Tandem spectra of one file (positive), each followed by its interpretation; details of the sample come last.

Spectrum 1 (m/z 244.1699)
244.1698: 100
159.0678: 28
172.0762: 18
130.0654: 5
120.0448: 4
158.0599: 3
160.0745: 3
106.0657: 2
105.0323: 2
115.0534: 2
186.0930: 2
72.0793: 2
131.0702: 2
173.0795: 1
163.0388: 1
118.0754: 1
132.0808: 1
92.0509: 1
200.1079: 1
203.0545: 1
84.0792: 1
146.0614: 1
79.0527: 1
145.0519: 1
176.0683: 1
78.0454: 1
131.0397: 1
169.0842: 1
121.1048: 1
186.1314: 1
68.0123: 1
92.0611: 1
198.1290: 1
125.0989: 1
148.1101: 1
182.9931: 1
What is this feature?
C16H21NO, seen as [M+H]+; assigned to HHQ, CCCCCCCc1cc(=O)c2ccccc2[nH]1. (p = 0.93). Elutes at 12.9 min.
Chance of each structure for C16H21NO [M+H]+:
- 0.93 HHQ, CCCCCCCc1cc(=O)c2ccccc2[nH]1
- 0.07 something else
Fragment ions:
- 244.1698 C16H22NO+ (precursor)
- 172.0762 C11H10NO+ from *CCc1cc(=O)c2ccccc2[nH]1
- 159.0678 C10H9NO+•
- 158.0599 C10H8NO+ from *Cc1cc(=O)c2ccccc2[nH]1
- 132.0808 C9H10N+
- 130.0654 C9H8N+
- 120.0448 C7H6NO+
- 115.0534 C9H7+
- 106.0657 C7H8N+

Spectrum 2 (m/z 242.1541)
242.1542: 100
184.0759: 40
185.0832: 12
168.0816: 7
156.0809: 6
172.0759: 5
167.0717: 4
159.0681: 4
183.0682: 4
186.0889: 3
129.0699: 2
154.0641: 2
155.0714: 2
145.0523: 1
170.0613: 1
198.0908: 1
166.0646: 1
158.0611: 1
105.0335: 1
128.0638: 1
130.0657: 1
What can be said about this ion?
The ion is best explained as C16H20NO+. Elutes at 13.0 min.
Fragment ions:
- 242.1542 C16H20NO+ (precursor)
- 185.0832 C12H11NO+•
- 184.0759 C12H10NO+
- 172.0759 C11H10NO+
- 168.0816 C12H10N+
- 159.0681 C10H9NO+•
- 156.0809 C11H10N+
- 129.0699 C10H9+

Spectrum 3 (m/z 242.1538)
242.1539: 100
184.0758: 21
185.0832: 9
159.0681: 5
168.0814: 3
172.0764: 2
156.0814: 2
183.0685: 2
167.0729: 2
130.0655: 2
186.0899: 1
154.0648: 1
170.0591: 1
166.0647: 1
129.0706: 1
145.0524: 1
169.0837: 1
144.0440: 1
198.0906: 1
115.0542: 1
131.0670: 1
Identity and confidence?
Level 4: C16H20NO+. Elutes at 13.1 min.
Fragment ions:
- 242.1539 C16H20NO+ (precursor)
- 185.0832 C12H11NO+•
- 184.0758 C12H10NO+
- 172.0764 C11H10NO+
- 168.0814 C12H10N+
- 159.0681 C10H9NO+•
- 156.0814 C11H10N+
- 154.0648 C11H8N+
- 130.0655 C9H8N+
- 129.0706 C10H9+

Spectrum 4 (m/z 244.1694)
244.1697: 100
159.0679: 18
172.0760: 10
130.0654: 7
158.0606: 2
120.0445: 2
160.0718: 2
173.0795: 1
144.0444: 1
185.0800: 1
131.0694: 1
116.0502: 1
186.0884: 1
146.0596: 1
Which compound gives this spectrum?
C16H21NO, seen as [M+H]+; assigned to HHQ, CCCCCCCc1cc(=O)c2ccccc2[nH]1. (p = 0.97). Elutes at 13.1 min.
Chance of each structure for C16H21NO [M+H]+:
- 0.97 HHQ, CCCCCCCc1cc(=O)c2ccccc2[nH]1
- 0.03 something else
Fragment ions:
- 244.1697 C16H22NO+ (precursor)
- 172.0760 C11H10NO+ from *CCc1cc(=O)c2ccccc2[nH]1
- 159.0679 C10H9NO+•
- 158.0606 C10H8NO+ from *Cc1cc(=O)c2ccccc2[nH]1
- 144.0444 C9H6NO+ from *c1cc(=O)c2ccccc2[nH]1
- 130.0654 C9H8N+
- 120.0445 C7H6NO+

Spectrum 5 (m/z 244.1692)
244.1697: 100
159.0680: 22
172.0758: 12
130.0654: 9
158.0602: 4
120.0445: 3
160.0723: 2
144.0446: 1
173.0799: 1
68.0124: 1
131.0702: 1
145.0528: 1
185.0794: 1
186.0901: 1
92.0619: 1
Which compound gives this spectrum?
C16H21NO, seen as [M+H]+; assigned to HHQ, CCCCCCCc1cc(=O)c2ccccc2[nH]1. Likely class: Quinolines and derivatives. (p = 0.97). Elutes at 13.1 min.
Chance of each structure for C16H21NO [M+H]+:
- 0.97 HHQ, CCCCCCCc1cc(=O)c2ccccc2[nH]1
- 0.03 something else
Fragment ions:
- 244.1697 C16H22NO+ (precursor)
- 172.0758 C11H10NO+ from *CCc1cc(=O)c2ccccc2[nH]1
- 159.0680 C10H9NO+•
- 158.0602 C10H8NO+ from *Cc1cc(=O)c2ccccc2[nH]1
- 144.0446 C9H6NO+ from *c1cc(=O)c2ccccc2[nH]1
- 130.0654 C9H8N+
- 120.0445 C7H6NO+
- 68.0124 C3H2NO+

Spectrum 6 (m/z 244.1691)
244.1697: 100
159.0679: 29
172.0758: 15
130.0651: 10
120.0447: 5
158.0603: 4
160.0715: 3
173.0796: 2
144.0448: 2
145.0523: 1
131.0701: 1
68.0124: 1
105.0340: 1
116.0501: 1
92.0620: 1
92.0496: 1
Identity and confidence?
Level 2: HHQ | C16H21NO | [M+H]+ | CCCCCCCc1cc(=O)c2ccccc2[nH]1. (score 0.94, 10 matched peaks). Elutes at 13.1 min.
Fragment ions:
- 244.1697 C16H22NO+ (precursor)
- 172.0758 C11H10NO+ from *CCc1cc(=O)c2ccccc2[nH]1
- 159.0679 C10H9NO+•
- 158.0603 C10H8NO+ from *Cc1cc(=O)c2ccccc2[nH]1
- 144.0448 C9H6NO+ from *c1cc(=O)c2ccccc2[nH]1
- 130.0651 C9H8N+
- 120.0447 C7H6NO+
- 116.0501 C8H6N+
- 105.0340 C7H5O+
- 92.0496 C6H6N+
- 68.0124 C3H2NO+

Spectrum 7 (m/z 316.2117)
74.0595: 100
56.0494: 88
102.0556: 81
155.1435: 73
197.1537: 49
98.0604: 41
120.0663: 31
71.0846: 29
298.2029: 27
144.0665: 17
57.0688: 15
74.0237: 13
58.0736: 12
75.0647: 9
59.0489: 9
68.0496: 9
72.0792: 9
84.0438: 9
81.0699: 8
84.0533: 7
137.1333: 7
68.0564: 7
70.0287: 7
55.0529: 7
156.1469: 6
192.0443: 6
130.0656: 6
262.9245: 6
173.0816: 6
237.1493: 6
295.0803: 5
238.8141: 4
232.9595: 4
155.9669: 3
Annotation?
Level 3: C16H29NO5 | [M+H]+ | CCCCCCCCCC(=O)CC(=O)NC(CCO)C(=O)O or isomer. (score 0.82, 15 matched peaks). Elutes at 13.1 min.
Fragment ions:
- 298.2029 C16H28NO4+
- 197.1537 C12H21O2+
- 155.1435 C10H19O+
- 144.0665 C6H10NO3+
- 137.1333 C10H17+
- 120.0663 C4H10NO3+
- 102.0556 C4H8NO2+
- 98.0604 C5H8NO+
- 84.0438 C4H6NO+
- 81.0699 C6H9+
- 74.0595 C3H8NO+
- 74.0237 C2H4NO2+
- 71.0846 C5H11+
- 70.0287 C3H4NO+
- 56.0494 C3H6N+

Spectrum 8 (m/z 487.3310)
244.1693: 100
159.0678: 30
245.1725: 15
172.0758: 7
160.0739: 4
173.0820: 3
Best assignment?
Ion formula C32H43N2O2+; adduct and structure open. Likely class: Quinolines and derivatives. (p = 0.99). Elutes at 13.1 min.
Fragment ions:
- 244.1693 C16H22NO+
- 172.0758 C11H10NO+
- 159.0678 C10H9NO+•

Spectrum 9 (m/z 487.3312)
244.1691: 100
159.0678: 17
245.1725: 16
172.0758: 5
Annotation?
Ion formula C32H43N2O2+; adduct and structure open. (p = 0.99). Elutes at 13.1 min.
Fragment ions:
- 244.1691 C16H22NO+
- 172.0758 C11H10NO+
- 159.0678 C10H9NO+•

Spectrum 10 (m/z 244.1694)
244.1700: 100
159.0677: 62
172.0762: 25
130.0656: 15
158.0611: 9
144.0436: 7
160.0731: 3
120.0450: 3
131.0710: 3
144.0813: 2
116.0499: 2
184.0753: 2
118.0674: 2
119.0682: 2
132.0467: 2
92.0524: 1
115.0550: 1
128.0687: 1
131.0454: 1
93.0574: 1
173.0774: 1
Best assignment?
C16H21NO, seen as [M+H]+; assigned to HHQ, CCCCCCCc1cc(=O)c2ccccc2[nH]1. (p = 0.95). Elutes at 13.3 min.
Chance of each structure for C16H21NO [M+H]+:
- 0.95 HHQ, CCCCCCCc1cc(=O)c2ccccc2[nH]1
- 0.05 something else
Fragment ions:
- 244.1700 C16H22NO+ (precursor)
- 172.0762 C11H10NO+ from *CCc1cc(=O)c2ccccc2[nH]1
- 159.0677 C10H9NO+•
- 158.0611 C10H8NO+ from *Cc1cc(=O)c2ccccc2[nH]1
- 144.0436 C9H6NO+ from *c1cc(=O)c2ccccc2[nH]1
- 130.0656 C9H8N+
- 120.0450 C7H6NO+

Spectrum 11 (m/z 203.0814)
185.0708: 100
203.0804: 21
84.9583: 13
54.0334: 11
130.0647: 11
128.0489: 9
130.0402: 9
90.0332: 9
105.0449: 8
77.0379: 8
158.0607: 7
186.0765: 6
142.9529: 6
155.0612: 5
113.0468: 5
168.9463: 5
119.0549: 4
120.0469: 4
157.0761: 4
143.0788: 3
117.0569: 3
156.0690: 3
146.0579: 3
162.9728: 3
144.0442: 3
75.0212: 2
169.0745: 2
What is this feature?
[M+H]+ of C11H10N2O2. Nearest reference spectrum Vasicinone, O=c1c2ccccc2nc2n1CCC2O; the fit is partial, so an isomer is as likely. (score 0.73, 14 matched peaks). Elutes at 13.4 min.
Fragment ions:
- 203.0804 C11H11N2O2+ (precursor)
- 185.0708 C11H9N2O+
- 158.0607 C10H8NO+
- 157.0761 C10H9N2+
- 155.0612 C10H7N2+
- 130.0647 C9H8N+
- 128.0489 C9H6N+
- 105.0449 C6H5N2+
- 77.0379 C6H5+
- 54.0334 C3H4N+

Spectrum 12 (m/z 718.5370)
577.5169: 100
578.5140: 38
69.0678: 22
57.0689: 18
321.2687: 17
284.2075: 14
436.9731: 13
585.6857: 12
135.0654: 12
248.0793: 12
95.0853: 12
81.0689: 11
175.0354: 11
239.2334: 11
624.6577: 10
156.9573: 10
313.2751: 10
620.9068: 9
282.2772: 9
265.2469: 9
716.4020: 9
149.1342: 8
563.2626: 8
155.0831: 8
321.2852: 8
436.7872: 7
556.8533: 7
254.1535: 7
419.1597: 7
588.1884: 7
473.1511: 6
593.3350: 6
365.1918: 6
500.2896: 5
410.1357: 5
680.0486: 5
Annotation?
[M+H]+ of PE 34:1, C39H76NO8P (rule-based lipid annotation). Elutes at 13.4 min.
Fragment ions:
- 578.5140 C36H68NO4+
- 577.5169 C37H69O4+
- 313.2751 C19H37O3+
- 254.1535 C17H20NO+
- 155.0831 C5H16O3P+
- 135.0654 C5H11O4+
- 95.0853 C7H11+

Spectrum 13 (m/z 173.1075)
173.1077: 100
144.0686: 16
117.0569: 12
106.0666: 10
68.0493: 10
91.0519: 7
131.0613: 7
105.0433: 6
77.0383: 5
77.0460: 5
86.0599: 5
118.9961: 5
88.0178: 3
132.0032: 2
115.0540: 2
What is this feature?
Ion formula C11H13N2+; adduct and structure open. (p = 0.91). Elutes at 13.7 min.
Fragment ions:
- 173.1077 C11H13N2+ (precursor)
- 144.0686 C9H8N2+•
- 131.0613 C8H7N2+
- 117.0569 C8H7N+•
- 115.0540 C9H7+
- 77.0383 C6H5+
- 68.0493 C4H6N+

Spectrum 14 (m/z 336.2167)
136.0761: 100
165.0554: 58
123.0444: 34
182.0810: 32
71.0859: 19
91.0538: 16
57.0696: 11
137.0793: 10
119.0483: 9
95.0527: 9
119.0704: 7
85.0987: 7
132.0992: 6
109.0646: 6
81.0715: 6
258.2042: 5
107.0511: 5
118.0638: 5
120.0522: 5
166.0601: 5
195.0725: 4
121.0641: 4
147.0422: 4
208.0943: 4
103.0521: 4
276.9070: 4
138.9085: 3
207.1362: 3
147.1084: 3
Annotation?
Formula C19H29NO4, ion [M+H]+. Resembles C10:0 N-Acyl Tyrosine (C(CCCCCC)CCC(=O)NC(Cc1ccc(O)cc1)C(=O)O) but not peak for peak; possibly an isomer. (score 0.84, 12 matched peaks). Elutes at 13.7 min.
Fragment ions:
- 182.0810 C9H12NO3+
- 165.0554 C9H9O3+
- 136.0761 C8H10NO+
- 123.0444 C7H7O2+
- 121.0641 C8H9O+
- 119.0483 C8H7O+
- 91.0538 C7H7+
- 71.0859 C5H11+
- 57.0696 C4H9+

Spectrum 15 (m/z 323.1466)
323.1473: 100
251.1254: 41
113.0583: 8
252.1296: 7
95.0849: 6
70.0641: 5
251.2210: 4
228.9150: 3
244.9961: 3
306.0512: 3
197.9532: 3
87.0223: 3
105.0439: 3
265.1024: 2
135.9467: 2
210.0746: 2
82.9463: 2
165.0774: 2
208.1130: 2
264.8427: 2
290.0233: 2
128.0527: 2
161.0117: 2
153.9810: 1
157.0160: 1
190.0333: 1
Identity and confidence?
Unassigned. Elutes at 13.7 min.

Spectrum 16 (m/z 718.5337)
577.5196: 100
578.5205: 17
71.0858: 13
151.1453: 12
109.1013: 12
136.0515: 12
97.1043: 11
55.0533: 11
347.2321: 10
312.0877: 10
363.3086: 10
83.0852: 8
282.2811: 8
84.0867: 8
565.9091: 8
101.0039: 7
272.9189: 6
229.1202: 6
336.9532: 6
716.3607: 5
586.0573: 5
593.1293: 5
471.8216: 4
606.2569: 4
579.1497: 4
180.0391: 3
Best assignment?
[M+H]+ of PE 34:1, C39H76NO8P (rule-based lipid annotation). Elutes at 13.7 min.
Fragment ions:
- 577.5196 C37H69O4+
- 229.1202 C8H22O5P+
- 109.1013 C8H13+
- 83.0852 C6H11+
- 71.0858 C5H11+
- 55.0533 C4H7+

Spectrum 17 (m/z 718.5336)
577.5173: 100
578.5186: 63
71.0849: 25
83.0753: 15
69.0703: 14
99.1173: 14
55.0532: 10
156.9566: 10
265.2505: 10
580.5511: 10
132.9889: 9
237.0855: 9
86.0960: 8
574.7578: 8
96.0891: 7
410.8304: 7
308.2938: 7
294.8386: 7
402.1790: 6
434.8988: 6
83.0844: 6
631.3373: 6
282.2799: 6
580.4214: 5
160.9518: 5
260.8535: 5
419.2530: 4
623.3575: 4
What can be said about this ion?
Lipid: PE 34:1 (C39H76NO8P, [M+H]+). Elutes at 13.7 min.
Fragment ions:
- 577.5173 C37H69O4+
- 308.2938 C20H38NO+
- 282.2799 C18H36NO+
- 156.9566 C4NO4P+•
- 99.1173 C7H15+
- 71.0849 C5H11+
- 69.0703 C5H9+

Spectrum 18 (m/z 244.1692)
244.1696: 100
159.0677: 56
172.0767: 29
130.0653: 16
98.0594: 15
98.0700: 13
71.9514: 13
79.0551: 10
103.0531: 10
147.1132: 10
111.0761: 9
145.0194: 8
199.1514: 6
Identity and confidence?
Ion C16H22NO+, likely [M+H]+ of C16H21NO; structure open. (p = 0.92). Elutes at 13.7 min.
Chance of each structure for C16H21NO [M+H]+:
- 0.25 HHQ, CCCCCCCc1cc(=O)c2ccccc2[nH]1
- 0.21 2-(5-methylhexyl)-1H-quinolin-4-one, CC(C)CCCCc1cc(=O)c2ccccc2[nH]1
- 0.54 something else
Fragment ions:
- 244.1696 C16H22NO+ (precursor)
- 172.0767 C11H10NO+
- 159.0677 C10H9NO+•
- 130.0653 C9H8N+
- 98.0594 C5H8NO+
- 79.0551 C6H7+

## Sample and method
Species: Pseudomonas aeruginosa
MS platform: timsTOF Pro
Medium: LB medium
Strain: isolate CH2860
Time: grown to OD600 about 2
Extract: methanol
Material: bacterial cell pellet
Method: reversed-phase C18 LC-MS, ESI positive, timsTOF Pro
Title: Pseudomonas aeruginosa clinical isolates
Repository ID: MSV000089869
